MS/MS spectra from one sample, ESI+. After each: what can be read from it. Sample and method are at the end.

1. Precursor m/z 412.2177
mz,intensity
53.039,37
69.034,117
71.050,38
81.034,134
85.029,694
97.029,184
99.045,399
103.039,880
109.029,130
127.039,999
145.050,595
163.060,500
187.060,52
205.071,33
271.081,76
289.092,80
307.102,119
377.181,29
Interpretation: C17H34NO10+; most likely C17H30O10 as [M+NH4]+. No structure assigned. Likely class: Saccharolipids. CE 27.5.
Fragment ions: 187.060 C8H11O5+; 163.060 C6H11O5+; 145.050 C6H9O4+; 127.039 C6H7O3+; 109.029 C6H5O2+; 103.039 C4H7O3+; 99.045 C5H7O2+; 97.029 C5H5O2+; 85.029 C4H5O2+; 81.034 C5H5O+; 69.034 C4H5O+
Ranked candidates for C17H30O10 [M+NH4]+: CCCC(C)OC1OC(COC(=O)CC(C)(O)CC(=O)O)C(O)C(O)C1O 0.24; CC(C)CCOC1OC(COC(=O)CC(C)(O)CC(=O)O)C(O)C(O)C1O (in silico) 0.03; something else 0.73

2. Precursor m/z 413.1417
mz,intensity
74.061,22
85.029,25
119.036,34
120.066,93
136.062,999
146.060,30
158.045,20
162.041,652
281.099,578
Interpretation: N6-Threonylcarbamoyladenosine, C15H20N6O8, [M+H]+, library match (level 2). SMILES CC(O)C(NC(=O)Nc1ncnc2c1ncn2C1OC(CO)C(O)C1O)C(=O)O. Belongs to Purine nucleosides. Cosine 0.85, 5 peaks. CE 27.5.
Fragment ions: 162.041 C6H4N5O+; 136.062 C5H6N5+ protonated adenine; 120.066 C4H10NO3+; 119.036 C5H3N4+; 85.029 C4H5O2+; 74.061 C3H8NO+

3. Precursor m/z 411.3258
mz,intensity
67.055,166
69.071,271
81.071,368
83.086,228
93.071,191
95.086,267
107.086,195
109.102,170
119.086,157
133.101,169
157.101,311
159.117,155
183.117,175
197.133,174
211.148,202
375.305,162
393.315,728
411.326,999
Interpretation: The ion is C28H43O2+. Likely class: Steroids and steroid derivatives. CE 27.5.
Fragment ions: 411.326 C28H43O2+ precursor; 393.315 C28H41O+ loss of H2O; 375.305 C28H39+ loss of 2 H2O; 197.133 C15H17+; 183.117 C14H15+; 159.117 C12H15+; 157.101 C12H13+; 133.101 C10H13+; 119.086 C9H11+; 109.102 C8H13+; 107.086 C8H11+; 95.086 C7H11+; 93.071 C7H9+; 83.086 C6H11+; 81.071 C6H9+; 69.071 C5H9+; 67.055 C5H7+

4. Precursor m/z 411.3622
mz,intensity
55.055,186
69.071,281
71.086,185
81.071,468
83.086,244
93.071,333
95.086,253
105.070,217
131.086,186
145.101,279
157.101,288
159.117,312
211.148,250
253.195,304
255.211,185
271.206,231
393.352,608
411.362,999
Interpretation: The ion is C29H47O+. Likely class: Steroids and steroid derivatives. CE 27.5.
Fragment ions: 411.362 C29H47O+ precursor; 393.352 C29H45+ loss of H2O; 271.206 C19H27O+ loss of C10H20; 255.211 C19H27+ loss of C10H20O; 253.195 C19H25+ loss of C10H22O; 211.148 C16H19+; 159.117 C12H15+; 157.101 C12H13+; 145.101 C11H13+; 131.086 C10H11+; 105.070 C8H9+; 95.086 C7H11+; 93.071 C7H9+; 83.086 C6H11+; 81.071 C6H9+; 71.086 C5H11+; 69.071 C5H9+; 55.055 C4H7+

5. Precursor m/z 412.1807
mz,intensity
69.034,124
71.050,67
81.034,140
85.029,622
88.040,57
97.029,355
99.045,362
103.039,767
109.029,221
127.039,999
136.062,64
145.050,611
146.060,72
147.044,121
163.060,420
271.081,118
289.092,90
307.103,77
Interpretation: C16H30NO11+; most likely C16H26O11 as [M+NH4]+. No structure assigned. CE 27.5.
Fragment ions: 307.103 C12H19O9+ loss of C4H11NO2; 163.060 C6H11O5+; 147.044 C9H7O2+; 145.050 C6H9O4+; 127.039 C6H7O3+; 109.029 C6H5O2+; 103.039 C4H7O3+; 99.045 C5H7O2+; 97.029 C5H5O2+; 85.029 C4H5O2+; 81.034 C5H5O+; 71.050 C4H7O+; 69.034 C4H5O+

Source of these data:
Source given for the study: Melia azedarach
Acquired on: Q Exactive
Title: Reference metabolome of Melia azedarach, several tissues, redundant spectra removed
